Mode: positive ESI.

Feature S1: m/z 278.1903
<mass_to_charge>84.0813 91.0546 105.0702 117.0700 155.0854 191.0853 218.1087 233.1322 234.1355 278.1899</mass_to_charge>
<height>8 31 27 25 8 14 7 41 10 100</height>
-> Assigned ions: 233.1322 C18H17+, 117.0700 C9H9+, 105.0702 C8H9+, 91.0546 C7H7+. Composition C20H24N+; not identified further. Class: Dibenzocycloheptenes. Eluted at 3.9 min.

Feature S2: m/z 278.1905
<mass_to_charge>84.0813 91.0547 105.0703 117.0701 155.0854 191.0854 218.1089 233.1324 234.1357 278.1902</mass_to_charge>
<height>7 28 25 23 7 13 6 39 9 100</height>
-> Assigned ions: 233.1324 C18H17+, 117.0701 C9H9+, 105.0703 C8H9+, 91.0547 C7H7+. Composition C20H24N+; not identified further. Class: Dibenzocycloheptenes. Eluted at 4.0 min.

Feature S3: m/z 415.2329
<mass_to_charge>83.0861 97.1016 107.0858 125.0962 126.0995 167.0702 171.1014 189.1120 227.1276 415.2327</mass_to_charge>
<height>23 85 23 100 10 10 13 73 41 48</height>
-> Fragments: 227.1276 C12H19O4+, 189.1120 C9H17O4+, 125.0962 C8H13O+, 97.1016 C7H13+. Composition C21H35O8+; not identified further. Eluted at 4.0 min.

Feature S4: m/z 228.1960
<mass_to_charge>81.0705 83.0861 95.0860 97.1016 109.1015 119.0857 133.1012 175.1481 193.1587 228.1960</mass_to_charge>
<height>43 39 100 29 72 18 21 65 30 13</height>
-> Fragment formulas: 109.1015 C8H13+, 95.0860 C7H11+. Composition C13H26NO2+; not identified further. Class: Fatty Acyls. Eluted at 4.0 min.

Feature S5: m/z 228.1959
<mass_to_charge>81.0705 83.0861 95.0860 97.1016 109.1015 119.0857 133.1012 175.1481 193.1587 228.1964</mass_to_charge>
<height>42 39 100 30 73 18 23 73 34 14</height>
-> Fragment formulas: 193.1587 C13H21O+, 175.1481 C13H19+, 109.1015 C8H13+, 95.0860 C7H11+, 83.0861 C6H11+, 81.0705 C6H9+. Composition C13H26NO2+; not identified further. Class: Fatty Acyls. Eluted at 4.2 min.

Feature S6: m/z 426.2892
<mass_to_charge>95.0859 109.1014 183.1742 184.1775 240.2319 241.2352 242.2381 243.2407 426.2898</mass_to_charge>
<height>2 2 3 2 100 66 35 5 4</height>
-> Unknown. Eluted at 4.3 min.

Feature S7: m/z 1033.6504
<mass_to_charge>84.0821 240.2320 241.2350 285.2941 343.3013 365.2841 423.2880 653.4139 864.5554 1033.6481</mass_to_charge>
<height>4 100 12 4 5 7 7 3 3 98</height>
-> Unassigned. Eluted at 4.3 min.

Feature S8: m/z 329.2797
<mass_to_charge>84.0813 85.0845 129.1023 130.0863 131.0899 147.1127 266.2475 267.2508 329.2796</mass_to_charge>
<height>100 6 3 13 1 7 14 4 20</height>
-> Assigned ions: 266.2475 C17H32NO+, 130.0863 C6H12NO2+, 84.0813 C5H10N+. C18H36N2O3, seen as [M+H]+. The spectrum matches Lauroyl Lysine, CCCCCCCCCCCC(=O)NCCCCC(N)C(=O)O (MSI level 2). The isomer Lys-C12:0 fits about as well. Class: Organic acids and derivatives > Carboxylic acids and derivatives. Eluted at 4.3 min.

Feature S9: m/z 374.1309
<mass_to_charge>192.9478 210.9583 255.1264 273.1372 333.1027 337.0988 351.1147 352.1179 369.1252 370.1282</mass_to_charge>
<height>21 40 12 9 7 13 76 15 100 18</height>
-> No confident match or formula. Eluted at 4.5 min.

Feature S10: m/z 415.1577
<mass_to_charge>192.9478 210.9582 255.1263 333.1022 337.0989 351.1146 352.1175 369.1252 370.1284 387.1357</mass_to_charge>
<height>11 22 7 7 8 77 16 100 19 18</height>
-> Unassigned. Eluted at 4.6 min.

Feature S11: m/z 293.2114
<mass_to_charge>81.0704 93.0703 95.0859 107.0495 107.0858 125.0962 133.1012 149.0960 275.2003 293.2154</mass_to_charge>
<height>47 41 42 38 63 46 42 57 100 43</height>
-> Composition C18H29O3+; not identified further. Class: Fatty Acyls. Eluted at 4.6 min.

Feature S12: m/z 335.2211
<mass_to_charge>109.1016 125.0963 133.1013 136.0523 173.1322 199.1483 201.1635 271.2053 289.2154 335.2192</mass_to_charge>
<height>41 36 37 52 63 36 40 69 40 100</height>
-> No annotation. Eluted at 4.7 min.

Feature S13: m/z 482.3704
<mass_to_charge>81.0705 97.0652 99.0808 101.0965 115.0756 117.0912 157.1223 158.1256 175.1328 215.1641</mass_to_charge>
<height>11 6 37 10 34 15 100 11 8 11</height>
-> Peaks explained: 157.1223 C9H17O2+, 117.0912 C6H13O2+, 115.0756 C6H11O2+, 99.0808 C6H11O+. Likely formula C24H48O8 ([M+NH4]+, ion C24H52NO8+). Eluted at 4.9 min.
Possible structures for C24H48O8 [M+NH4]+ (probability): C=CCOCC(C)OCC(C)OCC(C)OCC(C)OCC(C)OCC(C)OCC(C)O (in silico), p=0.16 | 1,5,9,13,17,21,25,29-octaoxacyclodotriacontane, C1COCCCOCCCOCCCOCCCOCCCOCCCOCCCOC1, p=0.05 | CCC(C)(C)C(=O)OCCCOCCCOCCCOCCCOCCCOCCCO, p=0.05 | none of these, p=0.74

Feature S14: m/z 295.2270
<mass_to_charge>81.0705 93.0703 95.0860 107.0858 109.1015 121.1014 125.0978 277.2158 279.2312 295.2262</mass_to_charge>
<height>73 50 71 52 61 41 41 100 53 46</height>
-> Fragment formulas: 277.2158 C18H29O2+, 109.1015 C8H13+, 107.0858 C8H11+, 95.0860 C7H11+, 93.0703 C7H9+, 81.0705 C6H9+. Composition C18H31O3+; not identified further. Eluted at 4.9 min.

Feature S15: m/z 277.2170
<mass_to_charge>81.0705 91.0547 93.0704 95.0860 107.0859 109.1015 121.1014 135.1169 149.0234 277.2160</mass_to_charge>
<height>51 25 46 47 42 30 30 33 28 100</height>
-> Fragments: 107.0859 C8H11+, 95.0860 C7H11+, 93.0704 C7H9+, 81.0705 C6H9+. Composition C18H29O2+; not identified further. Eluted at 4.9 min.

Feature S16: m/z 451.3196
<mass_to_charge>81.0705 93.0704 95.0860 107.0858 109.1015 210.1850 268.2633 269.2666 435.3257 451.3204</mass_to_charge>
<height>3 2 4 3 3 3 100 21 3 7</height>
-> No confident match or formula. Eluted at 5.1 min.

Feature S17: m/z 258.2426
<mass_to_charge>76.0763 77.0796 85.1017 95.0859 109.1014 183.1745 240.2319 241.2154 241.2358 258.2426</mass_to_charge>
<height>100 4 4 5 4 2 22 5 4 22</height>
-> Neutral losses: H2O (water) to 240.2319. Level 2: Lauric isopropanolamide | C15H31NO2 | [M+H]+ | CCCCCCCCCCCC(=O)NCC(C)O Chain isomers are possible. (Lipids and lipid-like molecules > Fatty Acyls). Eluted at 5.1 min.

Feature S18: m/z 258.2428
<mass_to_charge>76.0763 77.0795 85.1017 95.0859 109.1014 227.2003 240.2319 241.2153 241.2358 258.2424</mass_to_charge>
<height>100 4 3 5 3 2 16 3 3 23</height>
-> Losses: H2O (water) to 240.2319. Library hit: Lauric isopropanolamide; C15H31NO2; [M+H]+; CCCCCCCCCCCC(=O)NCC(C)O. Branching and double-bond position are not determined by this spectrum. Compound class: Lipids and lipid-like molecules / Fatty Acyls. Eluted at 5.2 min.

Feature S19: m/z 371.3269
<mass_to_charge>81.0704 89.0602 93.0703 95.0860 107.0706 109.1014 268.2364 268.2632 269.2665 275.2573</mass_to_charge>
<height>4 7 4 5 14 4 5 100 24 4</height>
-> Main product ions: 268.2632 C17H34NO+, 107.0706 C4H11O3+, 95.0860 C7H11+. Composition C21H43N2O3+; not identified further. Eluted at 5.2 min.
Possible structures for C21H42N2O3 [M+H]+ (probability): Myristamidopropyl betaine, CCCCCCCCCCCCCC(=O)NCCC[N+](C)(C)CC(=O)[O-], p=0.30 | none of these, p=0.70

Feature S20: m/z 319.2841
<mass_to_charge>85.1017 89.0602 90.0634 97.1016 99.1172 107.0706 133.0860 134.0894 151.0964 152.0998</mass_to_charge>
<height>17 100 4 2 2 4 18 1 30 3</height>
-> Peaks explained: 151.0964 C6H15O4+, 107.0706 C4H11O3+, 99.1172 C7H15+, 97.1016 C7H13+, 85.1017 C6H13+. [M+H]+ of C18H38O4. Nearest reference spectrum Triethylene Glycol Monododecyl Ether, CCCCCCCCCCCCOCCOCCOCCO; the fit is partial, so an isomer is as likely. Chain isomers are possible. Eluted at 5.3 min.

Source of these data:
Listed for the study as a whole: Homo sapiens, environmental samples
Acquired on: Orbitrap (Q-Exactive)
Preparation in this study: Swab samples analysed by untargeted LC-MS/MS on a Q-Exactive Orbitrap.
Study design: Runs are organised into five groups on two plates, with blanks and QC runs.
Material: swab
Accession: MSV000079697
